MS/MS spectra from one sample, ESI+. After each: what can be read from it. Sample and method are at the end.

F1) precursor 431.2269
76.0394: 6
79.0543: 6 = C6H7+
81.0700: 17 = C6H9+
85.0285: 6 = C4H5O2+
91.0543: 6 = C7H7+
93.0699: 7 = C7H9+
95.0855: 55 = C7H11+
97.0648: 8 = C6H9O+
105.0698: 9 = C8H9+
107.0853: 9 = C8H11+
109.1011: 56 = C8H13+
119.0855: 10 = C9H11+
121.1011: 20 = C9H13+
123.0804: 6 = C8H11O+
123.1166: 12 = C9H15+
131.0853: 6 = C10H11+
133.1012: 8 = C10H13+
135.1167: 7 = C10H15+
137.1323: 9 = C10H17+
145.1009: 8 = C11H13+
147.1164: 9 = C11H15+
159.1170: 12 = C12H15+
161.1324: 24 = C12H17+
175.1484: 13 = C13H19+
177.1271: 6 = C12H17O+
177.1639: 9 = C13H21+
185.1319: 9 = C14H17+
201.1644: 6 = C15H21+
203.1427: 18 = C14H19O+
219.1384: 12 = C14H19O2+
219.1737: 12 = C15H23O+
221.1536: 32 = C14H21O2+
237.1848: 100 = C15H25O2+
238.1879: 8
239.1640: 38 = C14H23O3+
255.1579: 6 = C14H23O4+
-> Composition C21H35O9+; not identified further. RT 4.0 min.

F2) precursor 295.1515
67.0545: 25 = C5H7+
69.0701: 13 = C5H9+
71.0856: 27 = C5H11+
79.0543: 22 = C6H7+
81.0699: 43 = C6H9+
83.0855: 14 = C6H11+
91.0542: 15 = C7H7+
93.0699: 25 = C7H9+
95.0854: 25 = C7H11+
99.0804: 26 = C6H11O+
105.0697: 16 = C8H9+
107.0856: 25 = C8H11+
109.1011: 22 = C8H13+
119.0854: 21 = C9H11+
121.0648: 13 = C8H9O+
121.1011: 30 = C9H13+
129.0697: 13 = C10H9+
131.0856: 12 = C10H11+
133.1011: 20 = C10H13+
135.1165: 15 = C10H15+
145.1012: 14 = C11H13+
147.1171: 17 = C11H15+
149.0962: 15 = C10H13O+
151.1116: 35 = C10H15O+
159.1172: 13 = C12H15+
161.1325: 18 = C12H17+
163.1118: 26 = C11H15O+
171.1167: 13 = C13H15+
175.1483: 12 = C13H19+
231.1378: 17
241.1226: 16
259.1336: 21
259.2053: 13
277.1435: 18
277.2154: 34
295.1512: 100 = C14H24NaO5+ (precursor)
-> Composition C14H24NaO5+; not identified further. Another ion of the same compound would help confirm this. RT 4.0 min.

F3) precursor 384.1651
60.0811: 2
67.0545: 4 = C5H7+
79.0542: 5 = C6H7+
81.0699: 6 = C6H9+
85.0284: 20 = C4H5O2+
91.0541: 38 = C7H7+
93.0698: 23 = C7H9+
95.0856: 2
105.0700: 5 = C8H9+
107.0854: 4
113.0231: 3
114.0660: 4
117.0695: 4
119.0490: 12 = C8H7O+
119.0853: 4
131.0855: 4 = C10H11+
133.1011: 5 = C10H13+
135.1163: 2
137.0596: 100 = C8H9O2+
145.1010: 19 = C11H13+
171.0801: 4 = C12H11O+
173.0957: 10 = C12H13O+
191.1063: 26 = C12H15O2+
-> Ion C18H26NO8+, likely [M+NH4]+ of C18H22O8; structure open. RT 4.1 min.

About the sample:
Source: Homo sapiens
Mass spectrometer: Q Exactive
This injection: clinical group: type 1 diabetes, overweight; method: C18 RP-UHPLC, positive mode, Q Exactive; material: urine
Dataset: IIN - Seed Urine Data
